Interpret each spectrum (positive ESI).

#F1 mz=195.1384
77.036   13.6, 79.056   16.3, 81.071   19.4 = C6H9+, 83.050   18.3, 91.053   32.7 = C7H7+, 93.069   43.2 = C7H9+, 105.070   24.1 = C8H9+ loss of C4H10O2, 107.048   12.5 = C7H7O+ loss of C5H12O, 107.084   38.1 = C8H11+ loss of C4H8O2, 117.069   13.6 = C9H9+ loss of C3H10O2
133.101   16.7 = C10H13+ loss of C2H6O2, 135.117   100.0 = C10H15+ loss of C2H4O2, 135.144   11.3, 136.117   20.5
Interpretation: Ion formula C12H19O2+; adduct and structure open. Retention time: 181 s.
Candidates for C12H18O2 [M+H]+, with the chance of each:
Myrtenyl acetate, CC(=O)OCC1=CCC2CC1C2(C)C (0.11)
C=C(C)C1CC=C(C)C(OC(C)=O)C1 (0.09)
(2,6-dimethyl-6-bicyclo[3.1.1]hept-2-enyl)methyl acetate, CC(=O)OCC1(C)C2CC=C(C)C1C2 (0.04)
something else (0.76)

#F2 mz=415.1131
144.044   3.1, 145.046   1.0, 162.055   100.0 = C9H8NO2+, 163.058   12.1, 164.060   1.3, 190.051   3.6, 208.061   67.8 = C10H10NO4+, 209.063   8.3, 210.064   1.3
Interpretation: Ion formula C20H19N2O8+; adduct and structure open. Retention time: 89 s.

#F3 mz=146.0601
84.083   9.3, 89.038   7.9 = C7H5+ loss of C2H3NO, 91.052   7.7, 101.038   9.1 = C8H5+ loss of CH3NO, 102.041   8.4, 103.054   10.8 = C8H7+ loss of HNCO, 105.068   7.9, 117.056   33.3 = C8H7N+•, 120.088   12.3, 123.043   17.8
124.050   10.5, 128.049   100.0 = C9H6N+ loss of H2O, 129.053   9.6, 146.060   40.4 = C9H8NO+ (precursor)
Interpretation: Ion formula C9H8NO+; adduct and structure open. Retention time: 146 s.

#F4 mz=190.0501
77.040   10.1 = C6H5+, 89.038   17.9 = C7H5+, 92.049   35.7 = C6H6N+ loss of C4H2O3, 110.059   8.9, 116.049   70.8 = C8H6N+ loss of C2H2O3, 117.054   12.6, 134.062   21.6, 143.037   8.9, 144.044   100.0 = C9H6NO+ loss of CH2O2, 145.050   14.3
147.016   13.5, 148.039   25.1 = C8H6NO2+ loss of C2H2O, 162.055   62.8 = C9H8NO2+ loss of CO, 163.056   19.0
Interpretation: Ion formula C10H8NO3+; adduct and structure open. Retention time: 90 s.

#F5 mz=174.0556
91.052   7.8, 103.052   3.6, 104.050   19.2 = C7H6N+ loss of C3H2O2, 117.057   4.2, 118.063   14.0, 127.985   3.5, 128.050   100.0 = C9H6N+ loss of CH2O2, 129.052   14.4, 132.045   32.7 = C8H6NO+ loss of C2H2O, 133.047   4.5
141.066   3.6, 146.060   62.7 = C9H8NO+ loss of CO, 148.063   3.4, 161.049   4.9
Interpretation: Ion formula C10H8NO2+; adduct and structure open. Retention time: 153 s.
Candidates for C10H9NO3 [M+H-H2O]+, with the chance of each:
(2-oxo-2,3-dihydro-1H-indol-3-yl)acetic acid, O=C(O)CC1C(O)=Nc2ccccc21 (0.30)
something else (0.70)

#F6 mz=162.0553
89.038   26.0 = C7H5+ loss of C2H3NO2, 90.036   10.5, 92.051   7.7 = C6H6N+ loss of C3H2O2, 107.049   13.5 = C7H7O+ loss of C2HNO, 116.049   100.0 = C8H6N+ loss of CH2O2, 117.031   10.5, 117.054   19.1, 128.022   7.7, 134.059   18.4 = C8H8NO+ loss of CO, 143.036   8.0
144.044   46.1 = C9H6NO+ loss of H2O, 145.050   7.9, 146.060   11.8, 162.055   41.6 = C9H8NO2+ (precursor)
Interpretation: Ion formula C9H8NO2+; adduct and structure open. Likely class: Quinolines and derivatives. Co-elutes with F2, which gives this ion as a fragment: possibly formed in the source. Retention time: 90 s.

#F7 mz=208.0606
89.039   6.5 = C7H5+, 92.048   7.3 = C6H6N+, 106.065   6.6 = C7H8N+, 107.050   8.6 = C7H7O+, 116.049   32.2 = C8H6N+ loss of C2H4O4, 117.053   6.5, 134.060   28.4 = C8H8NO+ loss of C2H2O3, 135.065   6.9, 144.044   49.6 = C9H6NO+ loss of CH2O2 + H2O, 145.048   5.1
148.037   23.5, 162.055   100.0 = C9H8NO2+ loss of CH2O2, 163.059   14.2, 174.989   4.2
Interpretation: C10H10NO4+; most likely C10H9NO4 as [M+H]+. No structure assigned. Likely class: Indoles and derivatives. Retention time: 119 s.
Candidates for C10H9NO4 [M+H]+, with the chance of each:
2-(7-hydroxy-2-oxo-1,3-dihydroindol-3-yl)acetic acid, O=C(O)CC1C(=O)Nc2c(O)cccc21 (0.14)
2-(6-hydroxy-2-oxo-1,3-dihydroindol-3-yl)acetic acid, O=C(O)CC1C(=O)Nc2cc(O)ccc21 (0.05)
2-(5-hydroxy-2-oxo-1,3-dihydroindol-3-yl)acetic acid, O=C(O)CC1C(=O)Nc2ccc(O)cc21 (in silico) (0.03)
something else (0.78)

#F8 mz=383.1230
86.097   3.9, 110.073   3.0, 120.077   3.2, 128.049   5.1 = C9H6N+, 146.060   100.0 = C9H8NO+, 147.063   14.0, 162.053   3.5, 166.059   3.9, 174.052   3.3, 175.118   3.3
192.065   48.5 = C10H10NO3+, 240.143   3.4, 324.148   3.8, 331.211   3.0
Interpretation: Ion formula C20H19N2O6+; adduct and structure open. Retention time: 149 s.
Candidates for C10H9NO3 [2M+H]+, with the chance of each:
5-hydroxyindole-3-acetic acid, O=C(O)Cc1c[nH]c2ccc(O)cc12 (0.30)
(2-oxo-2,3-dihydro-1H-indol-3-yl)acetic acid, O=C(O)CC1C(O)=Nc2ccccc21 (0.12)
something else (0.58)

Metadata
Source: Mus musculus
Instrument: maXis
Study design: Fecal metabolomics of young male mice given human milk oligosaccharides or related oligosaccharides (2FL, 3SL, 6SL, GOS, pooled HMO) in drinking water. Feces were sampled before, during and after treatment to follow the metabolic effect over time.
Time: day after treatment: d14
Method: C18 reverse phase, positive ESI LC-MS/MS
Treatment: drinking water only (control)
Treatment stage: Post-treatment
Material: feces
Repository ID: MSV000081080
